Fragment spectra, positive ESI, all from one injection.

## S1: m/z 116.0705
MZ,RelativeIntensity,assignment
58.064,14,C3H8N+ loss of C2H2O2
59.073,24,
70.065,100,C4H8N+ loss of CH2O2
71.069,6,
76.039,2,
116.070,8,C5H10NO2+ precursor
Assignment: Composition C5H10NO2+; not identified further. May be an in-source fragment. RT 1.3 min.

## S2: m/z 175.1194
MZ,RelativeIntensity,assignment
60.055,32,
70.065,100,C4H8N+ loss of C2H7N3O2
71.069,4,
85.083,2,
112.084,8,
116.071,16,C5H10NO2+ (*CCCC(N)C(=O)O)
130.097,11,C5H12N3O+ loss of CH3NO
131.100,5,
159.093,2,
175.119,17,C6H15N4O2+ precursor
Assignment: Putatively Arginine (C6H14N4O2, [M+H]+): N=C(N)NCCCC(N)C(=O)O. RT 1.3 min.

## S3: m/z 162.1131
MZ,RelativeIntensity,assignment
57.032,2,
60.080,60,C3H10N+ loss of C4H6O3
61.083,3,
62.983,3,
85.028,33,C4H5O2+ loss of C3H11NO
102.092,19,C5H12NO+ loss of C2H4O2
103.038,96,C4H7O3+ loss of C3H9N
104.048,2,
162.112,100,C7H16NO3+ precursor
Assignment: Composition C7H16NO3+; not identified further. RT 1.3 min.

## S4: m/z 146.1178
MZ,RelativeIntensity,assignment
56.049,13,C3H6N+ loss of C4H10O2
58.066,6,C3H8N+ loss of C4H8O2
60.080,48,C3H10N+ loss of C4H6O2
70.027,3,
84.044,83,C4H6NO+ loss of C3H10O
85.028,2,
85.048,10,
87.044,100,C4H7O2+ loss of C3H9N
88.049,5,
102.054,19,C4H8NO2+ loss of C3H8
130.051,8,
146.117,58,C7H16NO2+ precursor
Assignment: Composition C7H16NO2+; not identified further. RT 1.4 min.
Structure candidates for C7H16NO2 [M]+, most likely first: Acetylcholine, CC(=O)OCC[N+](C)(C)C: 6% | Deoxycarnitine, C[N+](C)(C)CCCC(=O)O: 4% | 2-formyloxypropyl(trimethyl)azanium, CC(C[N+](C)(C)C)OC=O: 3% | not listed: 87%

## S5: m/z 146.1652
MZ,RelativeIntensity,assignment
58.065,8,C3H8N+ loss of C4H12N2
60.082,3,
72.081,100,C4H10N+ (*CCCCN)
73.085,8,
75.092,6,C3H11N2+ loss of C4H9N
84.080,17,
102.090,3,
110.009,3,
112.112,15,
129.138,5,C7H17N2+ loss of NH3
130.091,3,
130.131,3,
Assignment: [M+H]+, C7H19N3, C(N)CCNCCCCN, spermidine [level 2]. RT 1.1 min.

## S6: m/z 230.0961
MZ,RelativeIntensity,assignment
60.080,44,C3H10N+ protonated trimethylamine
67.042,2,
69.055,5,
86.004,4,
100.019,3,
118.086,4,
127.032,100,C5H7N2S+ loss of C4H9NO2
128.035,9,
129.026,6,
143.029,4,
171.022,3,C6H7N2O2S+ (*C(Cc1c[nH]c(=S)[nH]1)C(=O)O)
186.105,28,C8H16N3S+ loss of CO2
187.105,8,
188.100,3,
230.098,3,C9H16N3O2S+ precursor
Assignment: Level 2: Ergothioneine | C9H16N3O2S | [M]+ | C[N+](C)(C)C(Cc1c[nH]c(=S)[nH]1)C(=O)O. RT 1.4 min.

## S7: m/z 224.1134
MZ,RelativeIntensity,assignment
56.049,21,C3H6N+ loss of C5H12O6
57.030,19,
57.069,19,C4H9+ loss of C4H9NO6
60.044,100,C2H6NO+ loss of C6H12O5
61.029,39,C2H5O2+ loss of C6H13NO4
72.042,28,
82.066,24,C5H8N+ loss of C3H10O6
90.055,32,C3H8NO2+ loss of C5H10O4
99.044,48,C5H7O2+ loss of C3H11NO4
102.058,28,
110.060,59,C6H8NO+ loss of C2H10O5
111.044,85,C6H7O2+ loss of C2H11NO4
111.061,37,
114.054,30,C5H8NO2+ loss of C3H10O4
128.069,62,
129.055,30,C6H9O3+ loss of C2H9NO3
146.081,82,C6H12NO3+ loss of C2H6O3
164.093,36,
170.082,25,
182.100,55,
188.093,27,
206.106,43,
Assignment: Ion C8H18NO6+, likely [M+H]+ of C8H17NO6; structure open. RT 1.4 min.
Structure candidates for C8H17NO6 [M+H]+, most likely first: N-(1,3,4,5,6-pentahydroxyhexan-2-yl)acetamide, CC(=O)NC(CO)C(O)C(O)C(O)CO: 40% | N-[(2S,3R,4R,5R)-2,3,4,5,6-pentahydroxyhexyl]acetamide, CC(=O)NCC(O)C(O)C(O)C(O)CO: 24% | N-(1,2,3,5-tetrahydroxy-4-methoxypentyl)acetamide, COC(CO)C(O)C(O)C(O)NC(C)=O: 5% | CC(=O)NC(CO)C(O)C(CO)OCO: 3% | not listed: 28%

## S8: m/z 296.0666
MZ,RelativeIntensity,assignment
71.071,4,
86.097,14,C5H12N+
87.096,6,
104.106,100,C5H14NO+ choline
105.109,4,
162.951,2,
168.964,8,
169.985,8,
185.961,3,
193.109,3,
201.936,3,
202.909,2,
236.993,15,C5H11KO6P+ (*CCOP(=O)([O-])OCC(O)CO)
238.988,10,
239.116,4,
296.066,22,C8H20KNO6P+ precursor
Assignment: Glycero-3-phosphocholine, C[N+](C)(C)CCOP(=O)([O-])OCC(O)CO; C8H20NO6P, [M+K]+. No standard was run. RT 1.3 min.
Structure candidates for C8H20NO6P [M+K]+, most likely first: Glycero-3-phosphocholine, C[N+](C)(C)CCOP(=O)([O-])OCC(O)CO: 92% | not listed: 8%

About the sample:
Organism: Homo sapiens
Instrument: 6545 Q-TOF LC/MS
Material: lung cancer cell lysate
Strain: A549
Data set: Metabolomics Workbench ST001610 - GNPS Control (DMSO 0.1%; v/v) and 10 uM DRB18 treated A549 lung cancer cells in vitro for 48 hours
